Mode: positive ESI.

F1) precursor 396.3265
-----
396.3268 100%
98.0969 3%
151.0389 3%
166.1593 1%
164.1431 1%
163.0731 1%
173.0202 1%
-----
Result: Composition C27H42NO+; not identified further. Observed at 196 s.
Peaks:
- m/z 98.0969 C6H12N+
- m/z 164.1431 C11H18N+
- m/z 166.1593 C11H20N+
- m/z 396.3268 precursor

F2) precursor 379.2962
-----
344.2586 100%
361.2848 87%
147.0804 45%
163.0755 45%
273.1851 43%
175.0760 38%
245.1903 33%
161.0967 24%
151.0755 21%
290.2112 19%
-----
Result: Best ion formula, uncertain: C22H39N2O3+. Observed at 198 s.
Peaks:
- m/z 147.0804 C10H11O+
- m/z 151.0755 C9H11O2+
- m/z 161.0967 C11H13O+
- m/z 163.0755 C10H11O2+
- m/z 175.0760 C11H11O2+
- m/z 245.1903 C17H25O+
- m/z 290.2112 C18H28NO2+
- m/z 344.2586 C22H34NO2+
- m/z 361.2848 C22H37N2O2+

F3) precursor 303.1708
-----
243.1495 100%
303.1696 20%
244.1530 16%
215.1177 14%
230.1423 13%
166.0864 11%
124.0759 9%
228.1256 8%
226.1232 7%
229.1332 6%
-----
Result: Composition C17H23N2O3+; not identified further. Observed at 199 s.
Peaks:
- m/z 124.0759 C7H10NO+
- m/z 166.0864 C9H12NO2+
- m/z 215.1177 C13H15N2O+
- m/z 226.1232 C15H16NO+
- m/z 229.1332 C14H17N2O+
- m/z 230.1423 C14H18N2O+•
- m/z 243.1495 C15H19N2O+
- m/z 303.1696 precursor

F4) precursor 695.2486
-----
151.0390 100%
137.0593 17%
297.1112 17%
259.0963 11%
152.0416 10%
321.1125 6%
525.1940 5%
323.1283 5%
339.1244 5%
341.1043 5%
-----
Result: Composition C40H39O11+; not identified further. Observed at 207 s.
Peaks:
- m/z 137.0593 C8H9O2+
- m/z 151.0390 C8H7O3+
- m/z 259.0963 C15H15O4+
- m/z 321.1125 C20H17O4+
- m/z 323.1283 C20H19O4+

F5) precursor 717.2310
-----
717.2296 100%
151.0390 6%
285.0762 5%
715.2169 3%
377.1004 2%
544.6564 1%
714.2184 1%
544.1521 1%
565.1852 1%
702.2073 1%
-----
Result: Composition C40H38NaO11+; not identified further. This ion alone may not settle the call. Observed at 211 s.
Peaks:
- m/z 151.0390 C8H7O3+
- m/z 285.0762 C16H13O5+
- m/z 377.1004 C20H18NaO6+
- m/z 544.1521 C34H24O7+•
- m/z 702.2073 C39H35NaO11+•
- m/z 717.2296 precursor

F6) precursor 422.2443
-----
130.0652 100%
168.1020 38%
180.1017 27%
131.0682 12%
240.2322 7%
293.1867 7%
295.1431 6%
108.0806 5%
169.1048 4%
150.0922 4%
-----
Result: Likely formula C25H31N3O3 ([M+H]+, ion C25H32N3O3+). Observed at 212 s.
Peaks:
- m/z 108.0806 C7H10N+
- m/z 130.0652 C9H8N+
- m/z 150.0922 C9H12NO+
- m/z 168.1020 C9H14NO2+
- m/z 180.1017 C10H14NO2+
- m/z 293.1867 C16H25N2O3+

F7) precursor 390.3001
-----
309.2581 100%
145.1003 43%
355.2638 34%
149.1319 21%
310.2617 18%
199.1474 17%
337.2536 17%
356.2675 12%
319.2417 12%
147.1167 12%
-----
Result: Composition C24H40NO3+; not identified further. Observed at 213 s.
Peaks:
- m/z 147.1167 C11H15+
- m/z 149.1319 C11H17+
- m/z 199.1474 C15H19+
- m/z 309.2581 C23H33+
- m/z 319.2417 C24H31+
- m/z 337.2536 C24H33O+
- m/z 355.2638 C24H35O2+
Chance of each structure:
- CC(CCC(=O)O)C1CCC2C3=CCC4CCCCC4(C)C3CC(=O)C21C as [M+NH4]+ (in silico): 7%
- CC(CCC(=O)O)C1CCC2C3CCC4CC(N)CCC4(C)C3CC(=O)C12C as [M+H]+ (in silico): 3%
- something else: 90%

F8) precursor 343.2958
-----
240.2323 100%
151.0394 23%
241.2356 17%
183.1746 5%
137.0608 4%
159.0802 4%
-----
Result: Composition C19H39N2O3+; not identified further. Observed at 215 s.
Peaks:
- m/z 137.0608 C8H9O2+
- m/z 183.1746 C12H23O+
- m/z 240.2323 C15H30NO+

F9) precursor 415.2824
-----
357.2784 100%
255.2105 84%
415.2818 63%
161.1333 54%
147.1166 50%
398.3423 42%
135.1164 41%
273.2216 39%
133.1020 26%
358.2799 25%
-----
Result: Composition C24H40NaO4+; not identified further. Observed at 237 s.
Peaks:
- m/z 133.1020 C10H13+
- m/z 135.1164 C10H15+
- m/z 147.1166 C11H15+
- m/z 161.1333 C12H17+
- m/z 255.2105 C19H27+
- m/z 273.2216 C19H29O+
- m/z 357.2784 C24H37O2+
- m/z 415.2818 precursor

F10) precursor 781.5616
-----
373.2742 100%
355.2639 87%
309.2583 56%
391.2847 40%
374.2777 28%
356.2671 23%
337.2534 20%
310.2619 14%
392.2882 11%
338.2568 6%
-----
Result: Composition C48H77O8+; not identified further. Observed at 240 s.
Peaks:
- m/z 309.2583 C23H33+
- m/z 337.2534 C24H33O+
- m/z 355.2639 C24H35O2+
- m/z 373.2742 C24H37O3+
- m/z 391.2847 C24H39O4+

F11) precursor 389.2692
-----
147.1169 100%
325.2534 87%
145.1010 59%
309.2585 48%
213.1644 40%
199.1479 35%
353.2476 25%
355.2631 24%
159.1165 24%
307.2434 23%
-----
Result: Composition C24H37O4+; not identified further. Likely class: Steroids and steroid derivatives. Observed at 245 s.
Peaks:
- m/z 145.1010 C11H13+
- m/z 147.1169 C11H15+
- m/z 159.1165 C12H15+
- m/z 199.1479 C15H19+
- m/z 213.1644 C16H21+
- m/z 309.2585 C23H33+
- m/z 325.2534 C23H33O+
- m/z 353.2476 C24H33O2+

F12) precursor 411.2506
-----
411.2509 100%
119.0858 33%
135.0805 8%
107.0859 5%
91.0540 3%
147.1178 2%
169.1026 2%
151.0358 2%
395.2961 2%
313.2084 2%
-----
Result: Likely formula C24H36O4 ([M+Na]+, ion C24H36NaO4+). Observed at 245 s.
Peaks:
- m/z 91.0540 C7H7+
- m/z 107.0859 C8H11+
- m/z 119.0858 C9H11+
- m/z 135.0805 C9H11O+
- m/z 147.1178 C11H15+
- m/z 151.0358 C6H8NaO3+
- m/z 411.2509 precursor
Chance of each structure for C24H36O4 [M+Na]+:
- 3,12-Diketocholanic acid, CC(CCC(=O)O)C1CCC2C3CCC4CC(=O)CCC4(C)C3CC(=O)C12C: 45%
- 7alpha-hydroxy-3-oxochol-4-en-24-oate, CC(CCC(=O)O)C1CCC2C3C(O)CC4=CC(=O)CCC4(C)C3CCC12C: 23%
- 3,6-Diketocholanic acid, CC(CCC(=O)O)C1CCC2C3CC(=O)C4CC(=O)CCC4(C)C3CCC12C: 8%
- something else: 24%

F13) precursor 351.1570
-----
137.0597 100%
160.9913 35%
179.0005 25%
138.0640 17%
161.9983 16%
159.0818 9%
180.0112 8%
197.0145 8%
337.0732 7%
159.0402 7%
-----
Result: Likely formula C20H24O4 ([M+Na]+, ion C20H24NaO4+). Observed at 252 s.
Peaks:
- m/z 137.0597 C8H9O2+
Chance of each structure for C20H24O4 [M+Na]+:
- Guaiacin, COc1cc(C2c3cc(O)c(OC)cc3CC(C)C2C)ccc1O: 16%
- Dihydrodehydrodiisoeugenol, CCCc1cc(OC)c2c(c1)C(C)C(c1ccc(O)c(OC)c1)O2: 5%
- something else: 79%

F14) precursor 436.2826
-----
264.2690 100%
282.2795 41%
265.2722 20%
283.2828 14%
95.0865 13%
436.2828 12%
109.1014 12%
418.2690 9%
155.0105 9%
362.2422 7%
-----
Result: Level 3: related to LPE O-18:2, with -C2H4 (-28.0313 Da). 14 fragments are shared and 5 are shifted. So [M+H]+ of C21H42NO6P. The scaffold is a hypothesis. Observed at 276 s.
Peaks:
- m/z 95.0865 C7H11+
- m/z 109.1014 C8H13+
- m/z 155.0105 C3H8O5P+
- m/z 264.2690 C18H34N+
- m/z 282.2795 C18H36NO+
- m/z 436.2828 precursor

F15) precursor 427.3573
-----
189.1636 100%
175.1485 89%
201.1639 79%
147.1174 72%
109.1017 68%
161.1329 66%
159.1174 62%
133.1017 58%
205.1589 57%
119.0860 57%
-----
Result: Composition C29H47O2+; not identified further. Observed at 299 s.
Peaks:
- m/z 109.1017 C8H13+
- m/z 119.0860 C9H11+
- m/z 133.1017 C10H13+
- m/z 147.1174 C11H15+
- m/z 159.1174 C12H15+
- m/z 161.1329 C12H17+
- m/z 175.1485 C13H19+
- m/z 189.1636 C14H21+
- m/z 201.1639 C15H21+
- m/z 205.1589 C14H21O+

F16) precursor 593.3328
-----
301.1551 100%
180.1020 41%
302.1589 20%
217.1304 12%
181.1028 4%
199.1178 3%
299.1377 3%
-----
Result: Composition C33H45N4O6+; not identified further. Likely class: Tetrapyrroles and derivatives. Observed at 301 s.
Peaks:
- m/z 180.1020 C10H14NO2+
- m/z 217.1304 C8H17N4O3+
- m/z 301.1551 C17H21N2O3+

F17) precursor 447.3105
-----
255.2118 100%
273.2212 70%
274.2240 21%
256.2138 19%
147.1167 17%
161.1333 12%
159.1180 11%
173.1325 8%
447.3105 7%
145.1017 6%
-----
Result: Likely formula C27H42O5 ([M+H]+, ion C27H43O5+). Likely class: Steroids and steroid derivatives. Observed at 312 s.
Peaks:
- m/z 145.1017 C11H13+
- m/z 147.1167 C11H15+
- m/z 159.1180 C12H15+
- m/z 161.1333 C12H17+
- m/z 173.1325 C13H17+
- m/z 255.2118 C19H27+
- m/z 273.2212 C19H29O+
- m/z 447.3105 precursor
Chance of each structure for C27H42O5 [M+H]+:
- CC1COC2(OC3CC4C5CCC6CC(O)CCC6(C)C5CCC4(C)C3C2C)C(O)C1=O: 30%
- CC1C2C(CC3C4CCC5CC(O)CCC5(C)C4CCC32C)OC12CCC(C(=O)O)CO2 (in silico): 4%
- something else: 66%

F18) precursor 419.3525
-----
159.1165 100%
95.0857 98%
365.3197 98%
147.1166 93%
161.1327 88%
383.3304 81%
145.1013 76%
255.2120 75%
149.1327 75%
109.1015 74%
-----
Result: Composition C27H47O3+; not identified further. Observed at 314 s.
Peaks:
- m/z 95.0857 C7H11+
- m/z 109.1015 C8H13+
- m/z 145.1013 C11H13+
- m/z 147.1166 C11H15+
- m/z 149.1327 C11H17+
- m/z 159.1165 C12H15+
- m/z 161.1327 C12H17+
- m/z 365.3197 C27H41+
- m/z 383.3304 C27H43O+

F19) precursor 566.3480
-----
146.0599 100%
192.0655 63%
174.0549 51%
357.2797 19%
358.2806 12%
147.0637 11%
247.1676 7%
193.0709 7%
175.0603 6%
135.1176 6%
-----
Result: Likely formula C34H47NO6 ([M+H]+, ion C34H48NO6+). Observed at 314 s.
Peaks:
- m/z 135.1176 C10H15+
- m/z 146.0599 C9H8NO+
- m/z 174.0549 C10H8NO2+
- m/z 192.0655 C10H10NO3+
- m/z 357.2797 C24H37O2+
Chance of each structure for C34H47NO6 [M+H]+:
- CC(CCC(=O)O)C1CCC2C3C(O)CC4CC(OC(=O)CC5C(=O)Nc6ccccc65)CCC4(C)C3CCC12C (in silico): 17%
- CC(CCC(=O)O)C1CCC2C3CC(O)C4CC(OC(=O)CC5C(=O)Nc6ccccc65)CCC4(C)C3CCC12C (in silico): 5%
- something else: 78%

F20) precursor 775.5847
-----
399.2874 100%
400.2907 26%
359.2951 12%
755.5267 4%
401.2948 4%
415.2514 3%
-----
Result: Composition C48H80NaO6+; not identified further. This ion alone may not settle the call. Observed at 321 s.
Peaks:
- m/z 359.2951 C24H39O2+
- m/z 399.2874 C24H40NaO3+

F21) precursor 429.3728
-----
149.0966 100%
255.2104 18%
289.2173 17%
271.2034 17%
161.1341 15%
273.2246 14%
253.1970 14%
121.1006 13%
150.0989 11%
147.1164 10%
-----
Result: Composition C29H49O2+; not identified further. Observed at 324 s.
Peaks:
- m/z 121.1006 C9H13+
- m/z 147.1164 C11H15+
- m/z 149.0966 C10H13O+
- m/z 255.2104 C19H27+
- m/z 289.2173 C19H29O2+

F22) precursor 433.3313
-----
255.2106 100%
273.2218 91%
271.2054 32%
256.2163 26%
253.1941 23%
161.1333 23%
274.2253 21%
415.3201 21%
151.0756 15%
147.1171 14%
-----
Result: Composition C27H45O4+; not identified further. Observed at 325 s.
Peaks:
- m/z 147.1171 C11H15+
- m/z 151.0756 C9H11O2+
- m/z 161.1333 C12H17+
- m/z 255.2106 C19H27+
- m/z 271.2054 C19H27O+
- m/z 273.2218 C19H29O+
- m/z 415.3201 C27H43O3+

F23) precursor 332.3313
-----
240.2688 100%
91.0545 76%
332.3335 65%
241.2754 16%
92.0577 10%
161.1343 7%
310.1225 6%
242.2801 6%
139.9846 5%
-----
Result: [M]+ of C23H42N: Benzyl-dimethyl-tetradecylammonium, CCCCCCCCCCCCCC[N+](C)(C)Cc1ccccc1, or an isomer much like it. Observed at 344 s.
Peaks:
- m/z 91.0545 C7H7+
- m/z 240.2688 C16H34N+
- m/z 332.3335 precursor
Chance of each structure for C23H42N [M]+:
- Benzyl-dimethyl-tetradecylammonium, CCCCCCCCCCCCCC[N+](C)(C)Cc1ccccc1: 96%
- something else: 4%

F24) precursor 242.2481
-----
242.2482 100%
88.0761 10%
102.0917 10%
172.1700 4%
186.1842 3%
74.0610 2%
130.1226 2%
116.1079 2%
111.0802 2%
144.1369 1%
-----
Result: Likely formula C15H31NO ([M+H]+, ion C15H32NO+). Observed at 345 s.
Peaks:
- m/z 74.0610 C3H8NO+
- m/z 88.0761 C4H10NO+
- m/z 102.0917 C5H12NO+
- m/z 111.0802 C7H11O+
- m/z 116.1079 C6H14NO+
- m/z 130.1226 C7H16NO+
- m/z 172.1700 C10H22NO+
- m/z 242.2482 precursor

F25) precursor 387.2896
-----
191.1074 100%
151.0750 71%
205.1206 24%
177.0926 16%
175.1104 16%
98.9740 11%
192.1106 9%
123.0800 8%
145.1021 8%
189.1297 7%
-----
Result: Composition C25H39O3+; not identified further. This ion alone may not settle the call. Observed at 363 s.
Peaks:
- m/z 123.0800 C8H11O+
- m/z 145.1021 C11H13+
- m/z 151.0750 C9H11O2+
- m/z 191.1074 C12H15O2+

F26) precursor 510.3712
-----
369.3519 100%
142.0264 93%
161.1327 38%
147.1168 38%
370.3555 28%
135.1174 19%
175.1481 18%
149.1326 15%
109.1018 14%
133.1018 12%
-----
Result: C29H52NO4P, [M+H]+, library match (level 2). SMILES CC(C)CCCC(C)C1CCC2C3CC=C4CC(OP(=O)(O)OCCN)CCC4(C)C3CCC12C. Observed at 379 s.
Peaks:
- m/z 109.1018 C8H13+
- m/z 133.1018 C10H13+
- m/z 135.1174 C10H15+
- m/z 142.0264 C2H9NO4P+
- m/z 147.1168 C11H15+
- m/z 149.1326 C11H17+
- m/z 161.1327 C12H17+
- m/z 175.1481 C13H19+
- m/z 369.3519 C27H45+ from *C1CCC2(C)C(=CCC3C2CCC2(C)C(C(C)CCCC(C)C)CCC32)C1

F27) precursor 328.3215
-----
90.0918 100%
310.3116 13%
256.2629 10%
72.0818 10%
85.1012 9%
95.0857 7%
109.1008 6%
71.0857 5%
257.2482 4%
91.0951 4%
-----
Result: Likely formula C20H41NO2 ([M+H]+, ion C20H42NO2+). Observed at 385 s.
Peaks:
- m/z 71.0857 C5H11+
- m/z 72.0818 C4H10N+
- m/z 85.1012 C6H13+
- m/z 90.0918 C4H12NO+
- m/z 95.0857 C7H11+
- m/z 109.1008 C8H13+
- m/z 256.2629 C16H34NO+
- m/z 257.2482 C16H33O2+
- m/z 310.3116 C20H40NO+

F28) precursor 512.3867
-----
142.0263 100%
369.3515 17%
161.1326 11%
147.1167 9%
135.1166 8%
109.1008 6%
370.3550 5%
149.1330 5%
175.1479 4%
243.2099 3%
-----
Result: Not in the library, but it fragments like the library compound (CC(C)CCCC(C)C1CCC2C3CC=C4CC(OP(=O)(O)OCCN)CCC4(C)C3CCC12C) offset by +2.0157 = +H2. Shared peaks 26, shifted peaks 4. So [M+H]+ of C29H54NO4P. Likely change: two more hydrogens (a reduced form). The formula is firmer than the structure. Observed at 390 s.
Peaks:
- m/z 109.1008 C8H13+
- m/z 135.1166 C10H15+
- m/z 142.0263 C2H9NO4P+
- m/z 147.1167 C11H15+
- m/z 149.1330 C11H17+
- m/z 161.1326 C12H17+
- m/z 175.1479 C13H19+
- m/z 369.3515 C27H45+

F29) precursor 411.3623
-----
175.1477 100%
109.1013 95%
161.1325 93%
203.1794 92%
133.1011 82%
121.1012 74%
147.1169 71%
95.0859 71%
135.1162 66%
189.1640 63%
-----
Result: Composition C29H47O+; not identified further. Likely class: Prenol lipids. Observed at 397 s.
Peaks:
- m/z 95.0859 C7H11+
- m/z 109.1013 C8H13+
- m/z 121.1012 C9H13+
- m/z 133.1011 C10H13+
- m/z 135.1162 C10H15+
- m/z 147.1169 C11H15+
- m/z 161.1325 C12H17+
- m/z 175.1477 C13H19+
- m/z 189.1640 C14H21+
- m/z 203.1794 C15H23+

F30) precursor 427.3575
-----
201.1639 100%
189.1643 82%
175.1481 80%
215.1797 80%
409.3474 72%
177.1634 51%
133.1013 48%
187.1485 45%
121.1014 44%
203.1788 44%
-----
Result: Composition C29H47O2+; not identified further. Observed at 403 s.
Peaks:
- m/z 121.1014 C9H13+
- m/z 133.1013 C10H13+
- m/z 175.1481 C13H19+
- m/z 177.1634 C13H21+
- m/z 187.1485 C14H19+
- m/z 189.1643 C14H21+
- m/z 201.1639 C15H21+
- m/z 203.1788 C15H23+
- m/z 215.1797 C16H23+
- m/z 409.3474 C29H45O+

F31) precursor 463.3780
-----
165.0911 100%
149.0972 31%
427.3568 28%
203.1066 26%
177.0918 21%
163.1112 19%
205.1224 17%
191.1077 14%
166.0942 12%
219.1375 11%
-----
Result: Likely formula C29H50O4 ([M+H]+, ion C29H51O4+). Likely class: Prenol lipids. Observed at 409 s.
Peaks:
- m/z 149.0972 C10H13O+
- m/z 163.1112 C11H15O+
- m/z 165.0911 C10H13O2+
- m/z 177.0918 C11H13O2+
- m/z 191.1077 C12H15O2+
- m/z 203.1066 C13H15O2+
- m/z 205.1224 C13H17O2+
- m/z 219.1375 C14H19O2+
- m/z 427.3568 C29H47O2+
Chance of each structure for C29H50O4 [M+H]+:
- Cc1c(C)c2c(c(C)c1O)CCC(C)(CCCC(C)CCCC(C)(O)CCCC(C)(C)O)O2: 22%
- Cc1c(C)c2c(c(C)c1O)CCC(C)(CCCC(C)CC(O)CC(C)CCCC(C)(C)O)O2: 5%
- CC1=C(C)C(=O)C(CCC(C)(O)CCCC(C)CCCC(C)CCCC(C)CO)=C(C)C1=O: 4%
- something else: 69%

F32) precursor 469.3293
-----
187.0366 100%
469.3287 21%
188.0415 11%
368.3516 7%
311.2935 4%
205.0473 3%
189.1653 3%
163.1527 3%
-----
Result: Composition C28H46NaO4+; not identified further. This ion alone may not settle the call. Observed at 415 s.
Peaks:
- m/z 187.0366 C9H8NaO3+
- m/z 469.3287 precursor

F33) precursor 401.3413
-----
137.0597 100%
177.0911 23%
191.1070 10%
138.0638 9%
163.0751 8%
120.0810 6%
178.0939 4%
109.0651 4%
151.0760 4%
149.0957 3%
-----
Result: Composition C27H45O2+; not identified further. Observed at 417 s.
Peaks:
- m/z 137.0597 C8H9O2+
- m/z 163.0751 C10H11O2+
- m/z 177.0911 C11H13O2+
- m/z 191.1070 C12H15O2+
Chance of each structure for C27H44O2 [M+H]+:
- CC(=CCCC1(C)CCc2cc(O)cc(C)c2O1)CCCC(C)CCCC(C)C: 30%
- something else: 70%

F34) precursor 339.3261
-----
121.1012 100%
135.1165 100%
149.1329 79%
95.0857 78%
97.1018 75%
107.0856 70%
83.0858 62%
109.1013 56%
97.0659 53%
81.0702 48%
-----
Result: Likely formula C22H42O2 ([M+H]+, ion C22H43O2+). Observed at 418 s.
Peaks:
- m/z 81.0702 C6H9+
- m/z 83.0858 C6H11+
- m/z 95.0857 C7H11+
- m/z 97.1018 C7H13+
- m/z 107.0856 C8H11+
- m/z 109.1013 C8H13+
- m/z 121.1012 C9H13+
- m/z 135.1165 C10H15+
- m/z 149.1329 C11H17+

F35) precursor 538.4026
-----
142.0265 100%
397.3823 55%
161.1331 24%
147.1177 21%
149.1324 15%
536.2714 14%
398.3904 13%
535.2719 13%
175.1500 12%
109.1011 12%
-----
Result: Level 3: C31H56NO4P | [M+H]+ | CCC(CCC(C)C1CCC2C3CC=C4CC(OP(=O)(O)OCCN)CCC4(C)C3CCC12C)C(C)C or isomer. Observed at 424 s.
Peaks:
- m/z 109.1011 C8H13+
- m/z 142.0265 C2H9NO4P+
- m/z 147.1177 C11H15+
- m/z 149.1324 C11H17+
- m/z 161.1331 C12H17+
- m/z 397.3823 C29H49+

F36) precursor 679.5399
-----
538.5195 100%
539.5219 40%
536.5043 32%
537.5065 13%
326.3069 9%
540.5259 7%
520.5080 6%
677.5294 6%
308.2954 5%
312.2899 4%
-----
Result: [M+H]+ of PE-Cer 34:0;O3, C36H75N2O7P. Observed at 485 s.
Peaks:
- m/z 308.2954 C20H38NO+
- m/z 312.2899 C19H38NO2+
- m/z 520.5080 C34H66NO2+
- m/z 536.5043 C34H66NO3+
- m/z 538.5195 C34H68NO3+

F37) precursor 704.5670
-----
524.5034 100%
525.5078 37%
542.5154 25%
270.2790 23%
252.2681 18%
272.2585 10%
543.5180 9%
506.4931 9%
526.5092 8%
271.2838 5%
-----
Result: Likely formula C39H77NO9 ([M+H]+, ion C39H78NO9+). Likely class: Sphingolipids. Observed at 501 s.
Peaks:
- m/z 252.2681 C17H34N+
- m/z 270.2790 C17H36NO+
- m/z 272.2585 C16H34NO2+
- m/z 506.4931 C33H64NO2+
- m/z 524.5034 C33H66NO3+
- m/z 542.5154 C33H68NO4+

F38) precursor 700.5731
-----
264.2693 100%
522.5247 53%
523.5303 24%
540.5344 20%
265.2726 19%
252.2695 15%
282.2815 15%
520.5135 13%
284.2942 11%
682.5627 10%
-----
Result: Lipid: HexCer 18:1;O2/16:0 (C40H77NO8, [M+H]+). Observed at 525 s.
Peaks:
- m/z 252.2695 C17H34N+
- m/z 264.2693 C18H34N+
- m/z 284.2942 C18H38NO+
- m/z 522.5247 C34H68NO2+
- m/z 540.5344 C34H70NO3+
- m/z 682.5627 C40H76NO7+
